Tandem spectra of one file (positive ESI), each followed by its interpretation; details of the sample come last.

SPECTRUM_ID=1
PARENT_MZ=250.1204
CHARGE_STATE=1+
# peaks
69.0705 | 223 (C5H9+ (C6H12ClNO3 lost))
105.0469 | 81 (C5H10Cl+ (C6H11NO3 lost))
122.0732 | 163 (C5H13ClN+ (C6H8O3 lost))
204.1149 | 999 (C10H19ClNO+ (CH2O2 lost))
232.1097 | 538 (C11H19ClNO2+ (H2O lost))
Likely formula C11H20ClNO3 ([M+H]+, ion C11H21ClNO3+). Class: Fatty Acyls. Elutes at 295 s.
Possible structures for C11H20ClNO3 [M+H]+ (probability): O=C(O)CCCCC(=O)NCCCCCCl (in silico): 21%; none of these: 79%

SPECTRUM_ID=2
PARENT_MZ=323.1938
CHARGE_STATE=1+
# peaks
83.0496 | 100 (C5H7O+)
119.0857 | 96 (C9H11+)
145.1013 | 116 (C11H13+ (C4H15N2NaO4 lost))
147.0810 | 90 (C10H11O+ (C5H17N2NaO3 lost))
157.1015 | 84 (C12H13+ (C3H15N2NaO4 lost))
161.0961 | 100 (C11H13O+ (C4H15N2NaO3 lost))
171.1169 | 95 (C13H15+ (C2H13N2NaO4 lost))
173.0956 | 100 (C12H13O+ (C3H15N2NaO3 lost))
175.0747 | 91
187.1115 | 97 (C13H15O+ (C2H13N2NaO3 lost))
189.0911 | 113 (C12H13O2+ (C3H15N2NaO2 lost))
203.1065 | 140 (C13H15O2+ (C2H13N2NaO2 lost))
217.0857 | 115
217.1224 | 106 (C14H17O2+ (CH11N2NaO2 lost))
219.1422 | 90
231.1013 | 136
231.1370 | 98 (C13H20NaO2+ (C2H8N2O2 lost))
259.1335 | 136
277.1084 | 88
277.1430 | 89
305.1397 | 93
323.1948 | 999 (C15H28N2NaO4+ (precursor))
Likely formula C15H28N2O4 ([M+Na]+, ion C15H28N2NaO4+). Class: Fatty Acyls. This ion alone may not settle the call. Elutes at 252 s.

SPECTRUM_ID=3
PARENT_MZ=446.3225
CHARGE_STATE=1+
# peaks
57.0707 | 73 (C4H9+)
69.0705 | 42 (C5H9+)
74.0971 | 999 (C4H12N+)
86.0606 | 135 (C4H8NO+)
96.0810 | 62 (C6H10N+)
101.0602 | 78 (C5H9O2+)
114.0918 | 166 (C6H12NO+)
129.0906 | 53 (C7H13O2+)
150.0911 | 91 (C9H12NO+)
178.0864 | 154 (C10H12NO2+)
178.1228 | 42 (C11H16NO+)
196.0973 | 73 (C10H14NO3+)
206.1169 | 43
224.1285 | 74 (C12H18NO3+)
228.1229 | 82 (C11H18NO4+)
256.1544 | 140 (C13H22NO4+ (C9H22N2O2 lost))
373.2327 | 119
The ion is C22H44N3O6+. This ion alone may not settle the call. Elutes at 294 s.

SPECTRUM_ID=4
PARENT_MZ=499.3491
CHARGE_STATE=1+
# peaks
69.0705 | 180 (C5H9+)
96.0812 | 278 (C6H10N+)
100.1124 | 319 (C6H14N+)
111.0443 | 119 (C6H7O2+)
114.0915 | 570 (C6H12NO+)
128.0706 | 189 (C6H10NO2+)
129.0911 | 296 (C7H13O2+)
182.1539 | 350 (C11H20NO+)
206.1173 | 193 (C12H16NO2+)
209.1646 | 147 (C12H21N2O+)
210.1487 | 999 (C12H20NO2+)
224.1280 | 283 (C12H18NO3+)
227.1751 | 140 (C12H23N2O2+)
228.1593 | 186 (C12H22NO3+)
244.2017 | 140 (C12H26N3O2+)
256.1541 | 247 (C13H22NO4+)
337.2118 | 161
354.2362 | 73
355.2585 | 151
372.2853 | 152
482.3220 | 137
499.3487 | 92 (C25H47N4O6+ (precursor))
Likely formula C25H46N4O6 ([M+H]+, ion C25H47N4O6+). Class: Fatty Acyls. Elutes at 282 s.

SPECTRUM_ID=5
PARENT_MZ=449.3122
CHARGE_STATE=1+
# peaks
55.0548 | 113 (C4H7+)
74.0970 | 210 (C4H12N+)
83.0496 | 69 (C5H7O+)
83.0859 | 92 (C6H11+)
98.0971 | 163 (C6H12N+)
100.1124 | 272 (C6H14N+)
111.0557 | 70 (C5H7N2O+)
112.1122 | 66 (C7H14N+)
135.0554 | 65 (C7H7N2O+)
153.0662 | 64 (C7H9N2O2+)
178.1225 | 231 (C11H16NO+)
181.1339 | 64 (C10H17N2O+)
196.1333 | 141 (C11H18NO2+)
210.1485 | 69 (C12H20NO2+)
223.1444 | 243 (C12H19N2O2+)
239.1061 | 63 (C14H13N3O+•)
240.1710 | 245 (C12H22N3O2+)
252.1703 | 84 (C13H22N3O2+ (C11H19NO2 lost))
322.2484 | 400
349.2233 | 117 (C18H29N4O3+ (C6H12O lost))
431.3022 | 576 (C24H39N4O3+ (H2O lost))
449.3124 | 999 (C24H41N4O4+ (precursor))
The ion is C24H41N4O4+. Elutes at 258 s.

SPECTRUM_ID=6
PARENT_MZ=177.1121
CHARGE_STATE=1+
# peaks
55.9350 | 59
57.0706 | 173 (C4H9+ (C4H8O4 lost))
59.0497 | 79 (C3H7O+ (C5H10O3 lost))
75.0447 | 182 (C3H7O2+ (C5H10O2 lost))
91.0547 | 80 (C7H7+ (CH10O4 lost))
93.0705 | 78 (C7H9+ (CH8O4 lost))
94.9001 | 67
103.0393 | 999 (C4H7O3+ (C4H10O lost))
105.0701 | 55 (C8H9+ (H8O4 lost))
107.0856 | 57
121.0647 | 48
121.1014 | 70
128.9511 | 107
131.0856 | 169
133.1008 | 45
135.0807 | 69
135.9264 | 148
146.9615 | 65
149.0600 | 83
149.0961 | 129
153.9371 | 338
159.0799 | 86
The ion is C8H17O4+. Possibly formed in the source. Elutes at 262 s.

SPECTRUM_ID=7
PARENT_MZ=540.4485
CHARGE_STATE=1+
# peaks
55.0550 | 35 (C4H7+)
57.0705 | 60 (C4H9+)
60.0485 | 35
74.0970 | 414 (C4H12N+)
83.0857 | 46 (C6H11+)
100.1125 | 712 (C6H14N+)
128.0706 | 40 (C6H10NO2+)
170.1539 | 253 (C10H20NO+)
182.1541 | 76 (C11H20NO+)
198.1488 | 330 (C11H20NO2+)
209.1649 | 260 (C12H21N2O+)
210.1490 | 230 (C12H20NO2+)
218.2452 | 128
226.1914 | 44 (C12H24N3O+)
227.1756 | 64 (C12H23N2O2+)
303.3370 | 39
314.2800 | 146
326.2783 | 35
343.3064 | 155
453.3435 | 85 (C24H45N4O4+ (C5H13N lost))
522.4379 | 81 (C29H56N5O3+ (H2O lost))
540.4482 | 999 (C29H58N5O4+ (precursor))
Likely formula C29H57N5O4 ([M+H]+, ion C29H58N5O4+). Elutes at 261 s.

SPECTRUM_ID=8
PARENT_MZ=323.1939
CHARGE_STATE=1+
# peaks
119.0857 | 95 (C9H11+)
145.1014 | 116 (C11H13+ (C4H15N2NaO4 lost))
147.0808 | 100 (C10H11O+ (C5H17N2NaO3 lost))
157.1013 | 94 (C12H13+ (C3H15N2NaO4 lost))
161.0968 | 120 (C11H13O+ (C4H15N2NaO3 lost))
171.1168 | 113 (C13H15+ (C2H13N2NaO4 lost))
173.0967 | 118 (C12H13O+ (C3H15N2NaO3 lost))
175.0753 | 103 (C11H11O2+ (C4H17N2NaO2 lost))
175.1127 | 106 (C12H15O+ (C3H13N2NaO3 lost))
185.0959 | 103 (C13H13O+ (C2H15N2NaO3 lost))
189.0909 | 103 (C12H13O2+ (C3H15N2NaO2 lost))
199.1116 | 93 (C14H15O+ (CH13N2NaO3 lost))
203.1066 | 144 (C13H15O2+ (C2H13N2NaO2 lost))
217.1227 | 156 (C14H17O2+ (CH11N2NaO2 lost))
218.1269 | 115
231.1010 | 120
231.1390 | 146 (C15H19O2+ (H9N2NaO2 lost))
241.1222 | 106
245.1144 | 101
259.1330 | 155
277.1447 | 91
323.1946 | 999 (C15H28N2NaO4+ (precursor))
Likely formula C15H28N2O4 ([M+Na]+, ion C15H28N2NaO4+). Class: Carboxylic acids and derivatives. This ion alone may not settle the call. Elutes at 278 s.

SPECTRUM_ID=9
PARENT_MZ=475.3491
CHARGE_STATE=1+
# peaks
57.0706 | 119 (C4H9+)
74.0971 | 999 (C4H12N+)
75.1005 | 160
83.0495 | 137 (C5H7O+)
95.0494 | 138 (C6H7O+)
99.0441 | 124 (C5H7O2+)
109.0651 | 113 (C7H9O+)
112.1126 | 197 (C7H14N+)
114.0916 | 312 (C6H12NO+)
133.1012 | 124 (C10H13+)
147.0802 | 150 (C10H11O+)
157.1018 | 123 (C12H13+)
159.0803 | 137 (C11H11O+)
182.1541 | 184 (C11H20NO+)
210.1495 | 810 (C12H20NO2+)
217.9335 | 375
217.9602 | 184
228.1591 | 152 (C12H22NO3+)
242.1754 | 137 (C13H24NO3+)
303.3303 | 153
323.1282 | 119
369.2376 | 385
The ion is C23H47N4O6+. This ion alone may not settle the call. Elutes at 274 s.

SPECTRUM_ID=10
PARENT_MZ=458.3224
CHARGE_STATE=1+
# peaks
69.0703 | 130 (C5H9+)
74.0971 | 744 (C4H12N+)
86.0969 | 423 (C5H12N+)
87.0807 | 94 (C5H11O+)
100.1124 | 358 (C6H14N+)
111.0446 | 169 (C6H7O2+)
114.0913 | 131 (C6H12NO+)
128.0708 | 185 (C6H10NO2+)
140.0706 | 122 (C7H10NO2+)
168.1380 | 185 (C10H18NO+)
182.1541 | 293 (C11H20NO+)
186.1488 | 93 (C10H20NO2+)
196.1336 | 327 (C11H18NO2+)
209.1653 | 180 (C12H21N2O+)
210.1490 | 999 (C12H20NO2+)
214.1439 | 422 (C11H20NO3+)
227.1744 | 91
228.1593 | 183 (C12H22NO3+)
245.1857 | 134 (C12H25N2O3+)
337.2137 | 171
422.2983 | 110
440.3141 | 263 (C23H42N3O5+ (H2O lost))
Likely formula C23H43N3O6 ([M+H]+, ion C23H44N3O6+). Elutes at 240 s.

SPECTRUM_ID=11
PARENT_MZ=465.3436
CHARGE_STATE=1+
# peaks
57.0705 | 41 (C4H9+)
58.0659 | 104 (C3H8N+)
74.0970 | 139 (C4H12N+)
83.0862 | 55 (C6H11+)
98.0969 | 62 (C6H12N+)
100.1125 | 287 (C6H14N+)
109.0652 | 46 (C7H9O+)
111.0447 | 60 (C6H7O2+)
112.1124 | 999 (C7H14N+)
128.0708 | 72 (C6H10NO2+)
140.0707 | 46 (C7H10NO2+)
182.1542 | 165 (C11H20NO+)
209.1648 | 120 (C12H21N2O+)
210.1486 | 355 (C12H20NO2+)
221.1649 | 46 (C13H21N2O+)
228.1593 | 46 (C12H22NO3+)
238.1913 | 156 (C13H24N3O+)
338.2802 | 128 (C19H36N3O2+ (C6H9NO2 lost))
447.3337 | 115 (C25H43N4O3+ (H2O lost))
465.3432 | 641 (C25H45N4O4+ (precursor))
The ion is C25H45N4O4+. Elutes at 294 s.

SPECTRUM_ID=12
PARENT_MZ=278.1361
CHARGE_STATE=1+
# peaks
58.0658 | 77 (C3H8N+)
74.0969 | 588 (C4H12N+)
91.0546 | 140 (C7H7+ (C6H14NNaO4 lost))
101.0654 | 57
109.9139 | 56
119.0852 | 106 (C9H11+ (C4H10NNaO4 lost))
133.1010 | 115 (C10H13+ (C3H8NNaO4 lost))
150.0907 | 61
159.1160 | 62
161.0949 | 60 (C9H14NaO+ (C4H7NO3 lost))
182.1513 | 55
186.1491 | 115 (C10H20NO2+ (C3HNaO2 lost))
204.1052 | 78
214.1281 | 69
218.0815 | 67
218.1192 | 73
219.0878 | 60 (C10H14NNaO3+•)
232.0964 | 130
232.1333 | 89
260.0922 | 125
260.1289 | 130
278.1369 | 999 (C13H21NNaO4+ (precursor))
The ion is C13H21NNaO4+. This ion alone may not settle the call. Elutes at 239 s.

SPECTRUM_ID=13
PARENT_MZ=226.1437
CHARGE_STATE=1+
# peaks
55.0550 | 68 (C4H7+ (C8H13NO3 lost))
81.0704 | 412 (C6H9+ (C6H11NO3 lost))
83.0495 | 52 (C5H7O+ (C7H13NO2 lost))
85.0289 | 171 (C4H5O2+ (C8H15NO lost))
86.0324 | 65
98.0968 | 765 (C6H12N+ (C6H8O3 lost))
99.0809 | 136 (C6H11O+ (C6H9NO2 lost))
100.0761 | 40 (C5H10NO+ (C7H10O2 lost))
111.0442 | 77 (C6H7O2+ (C6H13NO lost))
116.1071 | 284 (C6H14NO+ (C6H6O2 lost))
124.1205 | 61
164.1437 | 59 (C11H18N+ (CH2O3 lost))
198.1488 | 999 (C11H20NO2+ (CO lost))
208.1419 | 83
226.1428 | 226 (C12H20NO3+ (precursor))
The ion is C12H20NO3+. Elutes at 262 s.

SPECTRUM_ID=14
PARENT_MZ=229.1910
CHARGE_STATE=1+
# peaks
58.0295 | 62 (C2H4NO+ (C10H21NO lost))
69.0703 | 63 (C5H9+ (C7H16N2O2 lost))
71.0863 | 91 (C5H11+ (C7H14N2O2 lost))
81.0702 | 76 (C6H9+ (C6H16N2O2 lost))
88.1125 | 164 (C5H14N+ (C7H11NO2 lost))
109.0651 | 239 (C7H9O+ (C5H16N2O lost))
114.0916 | 999 (C6H12NO+ (C6H13NO lost))
123.0804 | 72 (C8H11O+ (C4H14N2O lost))
142.0865 | 938 (C7H12NO2+ (C5H13N lost))
155.0859 | 94
157.1011 | 59
169.0858 | 81
169.1020 | 67
170.1539 | 728 (C10H20NO+ (C2H5NO lost))
173.0959 | 72
183.1168 | 204
187.1118 | 66
198.1489 | 790 (C11H20NO2+ (CH5N lost))
201.0909 | 84
201.1260 | 87
211.1111 | 58
229.1902 | 75 (C12H25N2O2+ (precursor))
Likely formula C12H24N2O2 ([M+H]+, ion C12H25N2O2+). Elutes at 263 s.

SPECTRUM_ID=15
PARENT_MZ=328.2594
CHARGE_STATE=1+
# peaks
71.0861 | 77 (C5H11+)
85.0653 | 49 (C5H9O+)
88.1125 | 125 (C5H14N+)
96.0812 | 117 (C6H10N+)
114.0915 | 999 (C6H12NO+)
131.1180 | 83 (C6H15N2O+ (C11H19NO2 lost))
170.1538 | 619 (C10H20NO+ (C7H14N2O2 lost))
198.1487 | 880 (C11H20NO2+ (C6H14N2O lost))
206.1174 | 62
224.1279 | 85
241.1544 | 151 (C12H21N2O3+ (C5H13N lost))
328.2607 | 126 (C17H34N3O3+ (precursor))
Likely formula C17H33N3O3 ([M+H]+, ion C17H34N3O3+). Elutes at 279 s.

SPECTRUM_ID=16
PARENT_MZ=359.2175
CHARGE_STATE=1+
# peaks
55.0550 | 139 (C4H7+)
74.0972 | 138 (C4H12N+)
83.0861 | 265 (C6H11+)
100.0397 | 595 (C4H6NO2+)
100.0759 | 63 (C5H10NO+)
100.1124 | 404 (C6H14N+)
111.0443 | 210 (C6H7O2+)
115.0754 | 67 (C6H11O2+)
128.0707 | 67 (C6H10NO2+)
182.1175 | 999 (C10H16NO2+ (C7H15NO4 lost))
182.1540 | 292 (C11H20NO+ (C6H11NO5 lost))
199.1442 | 214 (C10H19N2O2+ (C7H12O4 lost))
200.1280 | 231 (C10H18NO3+ (C7H13NO3 lost))
210.1487 | 562 (C12H20NO2+ (C5H11NO4 lost))
217.1543 | 69 (C10H21N2O3+ (C7H10O3 lost))
218.1592 | 102
242.1758 | 63 (C13H24NO3+ (C4H7NO3 lost))
259.2017 | 83 (C13H27N2O3+ (C4H4O3 lost))
281.1875 | 72 (C15H25N2O3+ (C2H6O3 lost))
309.1805 | 295
327.1907 | 150
341.2086 | 182 (C17H29N2O5+ (H2O lost))
Likely formula C17H30N2O6 ([M+H]+, ion C17H31N2O6+). Elutes at 255 s.

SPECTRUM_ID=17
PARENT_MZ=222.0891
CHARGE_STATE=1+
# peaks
69.0705 | 318 (C5H9+ (C4H8ClNO3 lost))
72.0450 | 53 (C3H6NO+ (C6H11ClO2 lost))
100.0397 | 541 (C4H6NO2+ (C5H11ClO lost))
101.0237 | 41 (C4H5O3+ (C5H12ClN lost))
112.0396 | 42 (C5H6NO2+ (C4H11ClO lost))
122.0732 | 67 (C5H13ClN+ (C4H4O3 lost))
204.0785 | 999 (C9H15ClNO2+ (H2O lost))
Likely formula C9H16ClNO3 ([M+H]+, ion C9H17ClNO3+). Elutes at 249 s.
Possible structures for C9H16ClNO3 [M+H]+ (probability): O=C(O)CCC(=O)NCCCCCCl (in silico): 21%; none of these: 79%

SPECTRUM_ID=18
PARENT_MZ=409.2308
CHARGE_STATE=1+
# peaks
74.0971 | 217 (C4H12N+)
83.0494 | 38 (C5H7O+)
105.0701 | 59 (C8H9+)
114.0919 | 76 (C6H12NO+)
119.0855 | 49 (C9H11+)
121.1017 | 38 (C9H13+)
133.0649 | 129 (C9H9O+)
173.0963 | 49 (C12H13O+)
175.0753 | 46 (C11H11O2+)
185.0967 | 48 (C13H13O+)
199.1118 | 44 (C14H15O+)
227.1069 | 40
229.1221 | 50
239.1075 | 46 (C16H15O2+ (C3H19N2NaO4 lost))
257.1179 | 39 (C16H17O3+ (C3H17N2NaO3 lost))
271.1330 | 42 (C17H19O3+ (C2H15N2NaO3 lost))
285.1129 | 40
299.1299 | 38
317.1386 | 43
327.1593 | 50
345.1332 | 47
409.2312 | 999 (C19H34N2NaO6+ (precursor))
Likely formula C19H34N2O6 ([M+Na]+, ion C19H34N2NaO6+). This ion alone may not settle the call. Elutes at 291 s.

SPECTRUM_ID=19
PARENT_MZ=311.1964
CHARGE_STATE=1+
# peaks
74.0969 | 60 (C4H12N+)
84.0450 | 54 (C4H6NO+)
96.0448 | 734 (C5H6NO+)
98.0971 | 67 (C6H12N+)
107.0859 | 43 (C8H11+)
119.0860 | 43 (C9H11+ (C7H16N2O4 lost))
133.1013 | 43 (C10H13+ (C6H14N2O4 lost))
138.1281 | 48 (C9H16N+ (C7H11NO4 lost))
159.0807 | 48 (C11H11O+ (C5H16N2O3 lost))
161.0962 | 45 (C11H13O+ (C5H14N2O3 lost))
166.1227 | 999 (C10H16NO+ (C6H11NO3 lost))
173.0961 | 42
177.0917 | 61 (C11H13O2+ (C5H14N2O2 lost))
183.1490 | 131 (C10H19N2O+ (C6H8O3 lost))
187.1115 | 41 (C13H15O+ (C3H12N2O3 lost))
191.1064 | 55 (C12H15O2+ (C4H12N2O2 lost))
201.0913 | 45 (C13H13O2+ (C3H14N2O2 lost))
205.0859 | 49
205.1225 | 44 (C13H17O2+ (C3H10N2O2 lost))
219.1000 | 62
229.1220 | 42 (C15H17O2+ (CH10N2O2 lost))
293.1855 | 129
The ion is C16H27N2O4+. Elutes at 255 s.

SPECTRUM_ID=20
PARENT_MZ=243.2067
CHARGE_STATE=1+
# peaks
71.0862 | 95 (C5H11+ (C8H16N2O2 lost))
72.0450 | 65 (C3H6NO+ (C10H21NO lost))
85.0655 | 73 (C5H9O+ (C8H18N2O lost))
88.1126 | 179 (C5H14N+ (C8H13NO2 lost))
111.0438 | 44 (C6H7O2+ (C7H20N2 lost))
128.1071 | 770 (C7H14NO+ (C6H13NO lost))
143.0852 | 42
155.0853 | 58
156.1021 | 999 (C8H14NO2+ (C5H13N lost))
169.1011 | 56
170.1539 | 881 (C10H20NO+ (C3H7NO lost))
171.1164 | 44
173.0957 | 50
183.1166 | 51
187.1118 | 44
197.0978 | 81
197.1329 | 139
198.1489 | 987 (C11H20NO2+ (C2H7N lost))
215.1067 | 64
215.1422 | 43
219.1187 | 79
243.2077 | 87 (C13H27N2O2+ (precursor))
Likely formula C13H26N2O2 ([M+H]+, ion C13H27N2O2+). Class: Fatty Acyls. Elutes at 298 s.

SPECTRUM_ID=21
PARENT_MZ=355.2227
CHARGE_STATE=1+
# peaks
55.0549 | 51 (C4H7+)
83.0861 | 77 (C6H11+)
100.0761 | 85 (C5H10NO+)
100.1125 | 249 (C6H14N+)
111.0444 | 164 (C6H7O2+)
112.0760 | 53 (C6H10NO+)
114.0916 | 96 (C6H12NO+)
128.0708 | 230 (C6H10NO2+)
140.0707 | 116 (C7H10NO2+)
182.1540 | 584 (C11H20NO+ (C7H11NO4 lost))
210.1488 | 999 (C12H20NO2+ (C6H11NO3 lost))
227.1754 | 46 (C12H23N2O2+ (C6H8O3 lost))
228.1596 | 104 (C12H22NO3+ (C6H9NO2 lost))
337.2123 | 75 (C18H29N2O4+ (H2O lost))
The ion is C18H31N2O5+. Elutes at 232 s.

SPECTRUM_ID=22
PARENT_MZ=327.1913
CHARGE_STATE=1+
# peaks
55.0549 | 80 (C4H7+)
83.0861 | 410 (C6H11+)
89.0601 | 47 (C4H9O2+)
100.0397 | 999 (C4H6NO2+)
111.0443 | 46 (C6H7O2+)
182.1176 | 794 (C10H16NO2+ (C6H11NO3 lost))
199.1441 | 313 (C10H19N2O2+ (C6H8O3 lost))
265.1908 | 42 (C15H25N2O2+ (CH2O3 lost))
281.1857 | 410
309.1807 | 383 (C16H25N2O4+ (H2O lost))
The ion is C16H27N2O5+. Elutes at 241 s.

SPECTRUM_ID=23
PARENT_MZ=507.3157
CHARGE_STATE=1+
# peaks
65.9780 | 46
74.0969 | 198 (C4H12N+)
74.1010 | 46
96.9095 | 43
99.0448 | 45 (C5H7O2+)
131.0849 | 58
177.0908 | 62 (C11H13O2+)
191.0707 | 54 (C11H11O3+)
255.0662 | 45
265.1263 | 51
303.3310 | 58
379.2680 | 185 (C18H36N4NaO3+ (C6H8O3 lost))
398.3206 | 44
425.1666 | 50
507.3147 | 999 (C24H44N4NaO6+ (precursor))
Likely formula C24H44N4O6 ([M+Na]+, ion C24H44N4NaO6+). This ion alone may not settle the call. Elutes at 231 s.

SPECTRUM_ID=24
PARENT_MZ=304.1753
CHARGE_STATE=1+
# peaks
69.0705 | 54 (C5H9+)
74.0969 | 44 (C4H12N+)
96.0813 | 147 (C6H10N+)
114.0916 | 999 (C6H12NO+ (C8H14O5 lost))
115.0757 | 56 (C6H11O2+ (C8H15NO4 lost))
140.0703 | 48 (C7H10NO2+ (C7H16O4 lost))
172.0968 | 46 (C8H14NO3+ (C6H12O3 lost))
217.9787 | 61
240.1240 | 92 (C12H18NO4+ (C2H8O2 lost))
Likely formula C14H25NO6 ([M+H]+, ion C14H26NO6+). Elutes at 257 s.

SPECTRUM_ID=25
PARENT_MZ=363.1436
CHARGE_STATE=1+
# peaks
74.0969 | 406
143.0857 | 409 (C11H11+)
157.1010 | 560 (C12H13+)
173.0962 | 417 (C12H13O+ (C7H10O6 lost))
183.1168 | 440 (C14H15+ (C5H8O7 lost))
185.0966 | 497 (C13H13O+ (C6H10O6 lost))
187.1116 | 395 (C13H15O+ (C6H8O6 lost))
211.1116 | 572 (C15H15O+ (C4H8O6 lost))
213.1270 | 474 (C15H17O+ (C4H6O6 lost))
215.1074 | 375 (C14H15O2+ (C5H8O5 lost))
225.1275 | 457 (C16H17O+ (C3H6O6 lost))
229.1224 | 518 (C15H17O2+ (C4H6O5 lost))
239.1068 | 466 (C16H15O2+ (C3H8O5 lost))
243.1010 | 494
243.1382 | 430 (C16H19O2+ (C3H4O5 lost))
253.1226 | 428 (C17H17O2+ (C2H6O5 lost))
257.1173 | 579 (C16H17O3+ (C3H6O4 lost))
271.1331 | 667 (C17H19O3+ (C2H4O4 lost))
299.1287 | 999 (C18H19O4+ (CH2O2 + H2O lost))
317.1400 | 679 (C18H21O5+ (CH2O2 lost))
345.1326 | 616
363.1463 | 932 (C19H23O7+ (precursor))
Likely formula C19H22O7 ([M+H]+, ion C19H23O7+). Elutes at 248 s.
Possible structures for C19H22O7 [M+H]+ (probability): Nagilactone C, CC(C)c1oc(=O)cc2c1C(O)C1OC(=O)C3(C)C(O)C4OC4C2(C)C13: 28%; none of these: 72%

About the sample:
Source given for the study: environmental samples
Mass spectrometer: Q Exactive
Material: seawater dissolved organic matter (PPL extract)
Setting: shipboard incubation experiment
Method: LC-MS/MS positive mode, Q Exactive
Data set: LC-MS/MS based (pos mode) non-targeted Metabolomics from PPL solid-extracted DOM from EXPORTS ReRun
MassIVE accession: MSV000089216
